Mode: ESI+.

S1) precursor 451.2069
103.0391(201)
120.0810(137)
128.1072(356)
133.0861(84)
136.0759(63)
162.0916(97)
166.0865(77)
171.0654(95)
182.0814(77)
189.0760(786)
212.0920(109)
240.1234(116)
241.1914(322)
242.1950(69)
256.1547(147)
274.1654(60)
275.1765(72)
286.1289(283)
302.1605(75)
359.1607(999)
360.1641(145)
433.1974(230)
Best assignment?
C22H31N2O8+; most likely C22H30N2O8 as [M+H]+. No structure assigned. Class: Carboxylic acids and derivatives. Confidence 0.94. Retention time: 3.6 min.

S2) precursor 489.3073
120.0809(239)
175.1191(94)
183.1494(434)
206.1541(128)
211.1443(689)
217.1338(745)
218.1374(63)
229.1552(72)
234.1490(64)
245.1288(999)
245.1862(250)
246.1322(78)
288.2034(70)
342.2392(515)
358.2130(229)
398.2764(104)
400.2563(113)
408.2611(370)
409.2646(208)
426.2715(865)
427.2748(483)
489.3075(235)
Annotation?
C26H41N4O5+; most likely C26H40N4O5 as [M+H]+. No structure assigned. Class: Polypeptides. Confidence 1.00. Retention time: 3.8 min.

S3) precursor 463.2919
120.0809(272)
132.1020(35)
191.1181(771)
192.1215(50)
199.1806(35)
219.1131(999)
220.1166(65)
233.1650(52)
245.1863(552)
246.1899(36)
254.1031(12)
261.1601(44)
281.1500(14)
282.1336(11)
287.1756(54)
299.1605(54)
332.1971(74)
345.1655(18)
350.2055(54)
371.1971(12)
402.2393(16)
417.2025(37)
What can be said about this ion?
C24H39N4O5+; most likely C24H38N4O5 as [M+H]+. No structure assigned. Class: Polypeptides. Confidence 1.00. Retention time: 3.8 min.
Ranked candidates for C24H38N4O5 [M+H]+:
  CC(C)CC(NC(=O)C(CC(C)C)NC(=O)C(Cc1ccccc1)NC(=O)C(C)N)C(=O)O (in silico) 0.09
  CCC(C)C(NC(=O)C(CC(C)C)NC(=O)C(Cc1ccccc1)NC(=O)C(C)N)C(=O)O (in silico) 0.03
  other 0.88

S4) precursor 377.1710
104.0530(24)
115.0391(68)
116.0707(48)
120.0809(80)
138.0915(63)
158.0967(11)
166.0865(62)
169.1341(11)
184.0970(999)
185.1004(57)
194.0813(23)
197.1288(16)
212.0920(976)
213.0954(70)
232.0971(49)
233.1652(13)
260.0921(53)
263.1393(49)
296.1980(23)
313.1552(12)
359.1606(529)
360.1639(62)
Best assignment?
C19H25N2O6+; most likely C19H24N2O6 as [M+H]+. No structure assigned. Class: Carboxylic acids and derivatives. Confidence 1.00. Retention time: 3.8 min.
Ranked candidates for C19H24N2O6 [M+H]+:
  O=C(O)CCCC(=O)N1CCCC1C(=O)NC(Cc1ccccc1)C(=O)O (in silico) 0.16
  other 0.84

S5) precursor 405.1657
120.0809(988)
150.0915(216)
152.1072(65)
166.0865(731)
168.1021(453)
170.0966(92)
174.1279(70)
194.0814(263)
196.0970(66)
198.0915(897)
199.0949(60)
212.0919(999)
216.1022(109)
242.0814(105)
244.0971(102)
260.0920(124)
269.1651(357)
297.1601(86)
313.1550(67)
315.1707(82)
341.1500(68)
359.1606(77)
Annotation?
C20H25N2O7+; most likely C20H24N2O7 as [M+H]+. No structure assigned. Class: Carboxylic acids and derivatives. Confidence 0.87. Retention time: 3.8 min.

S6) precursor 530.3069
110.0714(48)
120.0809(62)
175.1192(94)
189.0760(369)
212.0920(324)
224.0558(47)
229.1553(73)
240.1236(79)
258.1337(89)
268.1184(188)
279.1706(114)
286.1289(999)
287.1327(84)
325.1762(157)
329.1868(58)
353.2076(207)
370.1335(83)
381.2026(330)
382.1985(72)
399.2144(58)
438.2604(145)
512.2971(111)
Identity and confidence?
C25H44N3O9+; most likely C25H43N3O9 as [M+H]+. No structure assigned. Class: Carboxylic acids and derivatives. Confidence 0.97. Retention time: 3.7 min.

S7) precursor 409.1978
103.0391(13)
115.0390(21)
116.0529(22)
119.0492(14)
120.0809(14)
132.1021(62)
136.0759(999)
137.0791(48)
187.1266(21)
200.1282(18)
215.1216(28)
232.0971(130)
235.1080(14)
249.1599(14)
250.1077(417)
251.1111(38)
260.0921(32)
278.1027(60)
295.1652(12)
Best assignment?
C20H29N2O7+; most likely C20H28N2O7 as [M+H]+. No structure assigned. Class: Carboxylic acids and derivatives. Confidence 0.99. Retention time: 3.5 min.

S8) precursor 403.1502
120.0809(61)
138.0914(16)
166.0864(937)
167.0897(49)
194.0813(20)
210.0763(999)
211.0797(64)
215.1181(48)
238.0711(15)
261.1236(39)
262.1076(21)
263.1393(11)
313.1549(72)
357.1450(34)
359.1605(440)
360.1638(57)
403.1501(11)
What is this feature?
The ion is C20H23N2O7+. Class: Carboxylic acids and derivatives. Confidence 0.97. Retention time: 3.5 min.

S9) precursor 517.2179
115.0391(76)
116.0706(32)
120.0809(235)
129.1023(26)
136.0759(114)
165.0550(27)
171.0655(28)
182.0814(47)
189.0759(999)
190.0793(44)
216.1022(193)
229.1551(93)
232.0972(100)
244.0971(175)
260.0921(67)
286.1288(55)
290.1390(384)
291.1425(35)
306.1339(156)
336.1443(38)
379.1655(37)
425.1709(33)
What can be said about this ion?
C26H33N2O9+; most likely C26H32N2O9 as [M+H]+. No structure assigned. Class: Carboxylic acids and derivatives. Confidence 0.98. Retention time: 3.6 min.

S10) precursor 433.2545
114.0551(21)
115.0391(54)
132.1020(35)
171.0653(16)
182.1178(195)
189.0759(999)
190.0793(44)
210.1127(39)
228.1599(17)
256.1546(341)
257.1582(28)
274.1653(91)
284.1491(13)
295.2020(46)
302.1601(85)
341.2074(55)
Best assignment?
C20H37N2O8+; most likely C20H36N2O8 as [M+H]+. No structure assigned. Class: Carboxylic acids and derivatives. Confidence 0.92. Retention time: 3.9 min.

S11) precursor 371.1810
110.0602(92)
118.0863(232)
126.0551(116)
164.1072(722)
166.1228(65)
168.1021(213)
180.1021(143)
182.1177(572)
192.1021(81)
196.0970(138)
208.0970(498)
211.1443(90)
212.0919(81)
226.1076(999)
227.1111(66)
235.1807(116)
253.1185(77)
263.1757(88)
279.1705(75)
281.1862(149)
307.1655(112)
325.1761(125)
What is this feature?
C17H27N2O7+; most likely C17H26N2O7 as [M+H]+. No structure assigned. Class: Carboxylic acids and derivatives. Confidence 0.95. Retention time: 3.5 min.

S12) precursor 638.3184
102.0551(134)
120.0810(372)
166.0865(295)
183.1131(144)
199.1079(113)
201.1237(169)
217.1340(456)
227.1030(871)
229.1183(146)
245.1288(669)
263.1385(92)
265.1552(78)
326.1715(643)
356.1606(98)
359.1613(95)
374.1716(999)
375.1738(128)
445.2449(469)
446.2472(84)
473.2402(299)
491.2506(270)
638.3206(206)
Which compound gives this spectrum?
C33H44N5O8+; most likely C33H43N5O8 as [M+H]+. No structure assigned. Confidence 1.00. Retention time: 3.7 min.
Ranked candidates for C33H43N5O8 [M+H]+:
  CC(C)C(NC(=O)C(CCC(=O)O)NC(=O)C1CCCN1C(=O)C(N)Cc1ccccc1)C(=O)NC(Cc1ccccc1)C(=O)O (in silico) 0.22
  other 0.78

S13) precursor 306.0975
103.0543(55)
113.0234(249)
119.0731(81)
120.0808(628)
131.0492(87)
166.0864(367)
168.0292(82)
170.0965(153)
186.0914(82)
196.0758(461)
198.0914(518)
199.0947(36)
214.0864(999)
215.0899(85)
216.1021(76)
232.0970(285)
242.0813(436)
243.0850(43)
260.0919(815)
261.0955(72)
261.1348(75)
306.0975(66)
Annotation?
C15H16NO6+; most likely C15H15NO6 as [M+H]+. No structure assigned. Class: Carboxylic acids and derivatives. Confidence 0.92. Retention time: 3.4 min.

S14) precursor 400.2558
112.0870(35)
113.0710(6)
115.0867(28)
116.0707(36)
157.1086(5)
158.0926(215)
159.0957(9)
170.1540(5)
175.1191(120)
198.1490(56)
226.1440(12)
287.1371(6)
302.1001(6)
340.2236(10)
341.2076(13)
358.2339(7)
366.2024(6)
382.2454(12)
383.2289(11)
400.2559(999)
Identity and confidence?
C18H34N5O5+; most likely C18H33N5O5 as [M+H]+. No structure assigned. Class: Carboxylic acids and derivatives. Confidence 0.97. Retention time: 3.8 min.

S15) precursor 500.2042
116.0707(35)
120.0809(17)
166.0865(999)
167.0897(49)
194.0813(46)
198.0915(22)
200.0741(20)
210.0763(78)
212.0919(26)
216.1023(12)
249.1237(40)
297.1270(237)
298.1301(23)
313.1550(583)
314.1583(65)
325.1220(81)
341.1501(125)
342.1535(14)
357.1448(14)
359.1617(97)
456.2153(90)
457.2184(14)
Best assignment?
Unknown. Retention time: 3.8 min.

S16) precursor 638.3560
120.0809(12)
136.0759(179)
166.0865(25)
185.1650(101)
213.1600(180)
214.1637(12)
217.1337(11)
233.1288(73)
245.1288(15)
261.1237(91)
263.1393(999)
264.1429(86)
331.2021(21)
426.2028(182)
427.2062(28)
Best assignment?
C34H48N5O7+; most likely C34H47N5O7 as [M+H]+. No structure assigned. Class: Polypeptides. Confidence 0.92. Retention time: 3.8 min.

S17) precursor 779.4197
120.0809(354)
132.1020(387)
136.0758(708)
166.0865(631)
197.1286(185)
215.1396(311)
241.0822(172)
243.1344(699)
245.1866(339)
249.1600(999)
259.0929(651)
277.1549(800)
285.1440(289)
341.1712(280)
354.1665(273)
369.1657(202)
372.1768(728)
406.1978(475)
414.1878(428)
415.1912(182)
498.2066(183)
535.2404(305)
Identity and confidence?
C37H59N6O12+; most likely C37H58N6O12 as [M+H]+. No structure assigned. Confidence 0.92. Retention time: 3.7 min.

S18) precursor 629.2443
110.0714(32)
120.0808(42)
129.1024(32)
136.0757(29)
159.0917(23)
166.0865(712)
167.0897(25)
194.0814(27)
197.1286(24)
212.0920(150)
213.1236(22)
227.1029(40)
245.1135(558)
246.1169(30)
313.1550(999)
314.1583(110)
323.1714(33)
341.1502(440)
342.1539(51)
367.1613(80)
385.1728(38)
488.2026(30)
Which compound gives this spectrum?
Unknown. Retention time: 3.6 min.

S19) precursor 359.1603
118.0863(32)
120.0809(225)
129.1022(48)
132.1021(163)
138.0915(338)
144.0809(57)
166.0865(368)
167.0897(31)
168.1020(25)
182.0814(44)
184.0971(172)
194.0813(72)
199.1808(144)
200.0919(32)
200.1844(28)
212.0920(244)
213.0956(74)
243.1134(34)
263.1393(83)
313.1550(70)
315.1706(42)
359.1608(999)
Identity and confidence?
The ion is C19H23N2O5+. Confidence 0.91. Retention time: 3.6 min.

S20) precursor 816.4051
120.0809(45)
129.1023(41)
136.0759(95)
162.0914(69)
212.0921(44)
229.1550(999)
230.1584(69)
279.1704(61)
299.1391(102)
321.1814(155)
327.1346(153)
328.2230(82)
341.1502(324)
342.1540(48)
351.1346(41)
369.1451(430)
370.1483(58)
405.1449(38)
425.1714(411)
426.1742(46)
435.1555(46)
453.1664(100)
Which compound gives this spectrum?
No confident match or formula. Retention time: 3.6 min.

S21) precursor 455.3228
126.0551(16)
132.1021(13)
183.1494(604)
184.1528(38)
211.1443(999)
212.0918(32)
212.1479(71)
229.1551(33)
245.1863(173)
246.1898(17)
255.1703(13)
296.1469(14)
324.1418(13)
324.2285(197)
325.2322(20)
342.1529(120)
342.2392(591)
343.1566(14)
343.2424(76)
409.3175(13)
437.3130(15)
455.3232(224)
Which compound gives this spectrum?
C23H43N4O5+; most likely C23H42N4O5 as [M+H]+. No structure assigned. Confidence 1.00. Retention time: 3.6 min.

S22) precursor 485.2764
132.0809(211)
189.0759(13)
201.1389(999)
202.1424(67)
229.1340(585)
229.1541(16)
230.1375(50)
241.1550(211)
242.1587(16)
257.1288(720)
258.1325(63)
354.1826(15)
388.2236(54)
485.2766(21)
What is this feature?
C26H37N4O5+; most likely C26H36N4O5 as [M+H]+. No structure assigned. Class: Carboxylic acids and derivatives. Confidence 0.95. Retention time: 3.6 min.

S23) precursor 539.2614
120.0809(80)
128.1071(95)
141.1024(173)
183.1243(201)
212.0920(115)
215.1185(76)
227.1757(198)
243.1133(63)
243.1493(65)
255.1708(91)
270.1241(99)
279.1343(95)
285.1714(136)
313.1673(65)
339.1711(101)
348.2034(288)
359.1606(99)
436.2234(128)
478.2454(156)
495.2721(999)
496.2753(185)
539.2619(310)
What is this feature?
C27H35N6O6+; most likely C27H34N6O6 as [M+H]+. No structure assigned. Class: Carboxylic acids and derivatives. Confidence 0.91. Retention time: 3.7 min.

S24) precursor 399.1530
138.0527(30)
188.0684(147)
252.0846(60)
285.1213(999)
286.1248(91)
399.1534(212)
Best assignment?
C19H24N2NaO6+; most likely C19H24N2O6 as [M+Na]+. No structure assigned. Confidence 0.98. Retention time: 3.6 min.

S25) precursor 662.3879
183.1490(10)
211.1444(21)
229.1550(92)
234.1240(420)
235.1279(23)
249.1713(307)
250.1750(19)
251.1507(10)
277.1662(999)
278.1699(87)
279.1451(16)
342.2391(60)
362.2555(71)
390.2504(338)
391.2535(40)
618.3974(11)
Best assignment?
Not annotated. Retention time: 3.9 min.

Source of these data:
Instrument: Q Exactive
Preparation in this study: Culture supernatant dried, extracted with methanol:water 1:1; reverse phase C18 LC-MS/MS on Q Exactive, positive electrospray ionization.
Extract: methanol-water (1:1)
Method: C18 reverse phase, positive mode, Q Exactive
Run type: medium control
Project: Populus trees 153 microbial isolates
Keywords: Populus tree, Plant-microbiome
